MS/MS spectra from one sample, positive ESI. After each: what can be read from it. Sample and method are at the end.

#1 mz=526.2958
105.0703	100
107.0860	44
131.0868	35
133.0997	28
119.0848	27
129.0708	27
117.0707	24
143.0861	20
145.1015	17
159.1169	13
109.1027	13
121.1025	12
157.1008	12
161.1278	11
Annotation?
Ion formula C27H45NO7P+; adduct and structure open. Class: Glycerophospholipids. Observed at 35.0 min.
Peaks:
  105.0703: C8H9+
  107.0860: C8H11+
  117.0707: C9H9+
  121.1025: C9H13+
  129.0708: C10H9+
  131.0868: C10H11+
  143.0861: C11H11+
  145.1015: C11H13+
  157.1008: C12H13+
  159.1169: C12H15+

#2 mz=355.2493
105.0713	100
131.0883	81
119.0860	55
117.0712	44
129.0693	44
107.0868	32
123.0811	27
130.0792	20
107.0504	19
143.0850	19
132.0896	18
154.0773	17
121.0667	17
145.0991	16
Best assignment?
Ion formula C20H35O5+; adduct and structure open. Observed at 28.7 min.
Peaks:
  105.0713: C8H9+
  107.0504: C7H7O+
  107.0868: C8H11+
  117.0712: C9H9+
  119.0860: C9H11+
  123.0811: C8H11O+
  130.0792: C10H10+•

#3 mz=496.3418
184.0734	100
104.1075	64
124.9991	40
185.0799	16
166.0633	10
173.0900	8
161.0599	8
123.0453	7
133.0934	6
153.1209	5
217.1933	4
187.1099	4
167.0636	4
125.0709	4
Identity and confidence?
Ion formula C24H51NO7P+; adduct and structure open. Class: Glycerophospholipids. Observed at 37.9 min.
Peaks:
  104.1075: C5H14NO+
  123.0453: C7H7O2+
  161.0599: C10H9O2+
  166.0633: C5H13NO3P+
  184.0734: C5H15NO4P+

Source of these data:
Listed for the study as a whole: mouse, rat, dog, Homo sapiens
MS platform: 6530 QTOF
Run details: material: liver microsomes; time: 4 hours
Title: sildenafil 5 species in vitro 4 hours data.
